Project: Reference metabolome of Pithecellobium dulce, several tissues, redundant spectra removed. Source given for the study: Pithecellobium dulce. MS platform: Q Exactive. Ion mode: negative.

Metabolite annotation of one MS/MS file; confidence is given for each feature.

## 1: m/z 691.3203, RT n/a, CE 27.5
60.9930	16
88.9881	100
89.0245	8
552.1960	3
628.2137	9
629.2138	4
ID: Not annotated.

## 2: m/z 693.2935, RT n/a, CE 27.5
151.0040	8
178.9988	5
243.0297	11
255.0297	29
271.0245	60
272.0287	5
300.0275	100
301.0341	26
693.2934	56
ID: Unassigned.

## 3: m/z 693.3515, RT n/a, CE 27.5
57.0345	12	C3H5O-
59.0138	48	C2H3O2-
61.9883	19
69.0346	21	C4H5O-
71.0139	24	C3H3O2-
73.0295	11	C3H5O2-
81.0346	10	C5H5O-
85.0295	16	C4H5O2-
89.0244	8	C3H5O3-
96.9601	16
101.0244	8	C4H5O3-
109.0662	15
111.0453	46	C6H7O2-
119.0868	81	C9H11-
125.0610	9	C7H9O2-
125.0974	7	C8H13O-
137.0611	7	C8H9O2-
139.1132	29	C9H15O-
163.0767	42	C10H11O2-
169.0872	10	C9H13O3-
181.0875	29
183.1029	73	C10H15O3-
225.1130	8	C12H17O4-
309.1329	9	C14H20F3O4-
327.1454	8
493.2438	38
511.2551	41
645.3300	37	C39H44F3N2O3-
646.3302	9
657.3290	44
658.3336	12
663.3398	100	C39H46F3N2O4-
664.3443	19
675.3396	84	C40H46F3N2O4-
676.3427	17
693.3547	23	C40H48F3N2O5- precursor
ID: Formula only (level 4): ion C40H48F3N2O5-; adduct uncertain.

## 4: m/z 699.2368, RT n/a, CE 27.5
57.0345	3	C3H5O-
59.0138	12	C2H3O2-
69.0345	1
71.0138	15	C3H3O2-
72.9931	5	C2HO3-
73.0295	2	C3H5O2-
75.0088	14	C2H3O3-
83.0139	2
85.0295	20	C4H5O2-
87.0088	5	C3H3O3-
89.0243	3	C3H5O3-
95.0139	3	C5H3O2-
96.9602	3
99.0088	11	C4H3O3-
111.0089	1
113.0246	14	C5H5O3-
115.0039	4	C4H3O4-
117.0195	1
129.0195	2
137.0976	5	C9H13O-
150.0322	2
155.1080	49	C9H15O2-
156.1114	2
157.0137	1
165.0556	2
175.0249	2	C6H7O6-
191.0199	3	C6H7O7-
199.0977	15	C10H15O4-
249.0614	10	C9H13O8-
273.1344	6	C13H21O6-
355.1186	2	C20H19O6-
449.1651	2
489.1603	1
523.2038	6	C22H35O14-
681.2256	2
699.2367	100	C28H43O20- precursor
ID: Likely formula C28H44O20 ([M-H]-, ion C28H43O20-). Estimated probability 0.94.

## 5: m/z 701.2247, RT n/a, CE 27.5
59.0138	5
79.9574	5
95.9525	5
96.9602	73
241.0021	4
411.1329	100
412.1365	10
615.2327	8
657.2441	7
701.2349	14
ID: Not annotated.

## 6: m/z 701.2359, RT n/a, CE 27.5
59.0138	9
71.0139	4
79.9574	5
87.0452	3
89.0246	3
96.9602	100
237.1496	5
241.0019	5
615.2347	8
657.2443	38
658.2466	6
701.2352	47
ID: No confident match or formula.

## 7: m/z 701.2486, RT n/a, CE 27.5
59.0138	100	C2H3O2-
438.1337	3
481.1517	30
482.1555	9
495.1677	12
496.1725	4
497.1830	6
540.1647	9
555.1890	52
556.1904	14
572.1552	14	C29H28F2NO7S-
573.1593	4
586.1706	6	C30H30F2NO7S-
641.2263	26	C34H37F2NO7S-•
642.2300	10
701.2486	70	C36H40F3N2O7S- precursor
ID: Precursor ion composition C36H40F3N2O7S-; no structure assigned.

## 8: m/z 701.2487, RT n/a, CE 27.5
59.0138	100	C2H3O2-
438.1327	5	C25H19F3NO3-
481.1519	40
482.1548	13
495.1678	11
496.1715	4
497.1830	5
540.1636	11
555.1893	69
556.1914	19
572.1546	19	C29H28F2NO7S-
573.1578	6
586.1736	4
641.2266	34	C34H37F2NO7S-•
642.2297	9
701.2487	75	C36H40F3N2O7S- precursor
ID: Level 4: C36H40F3N2O7S-.
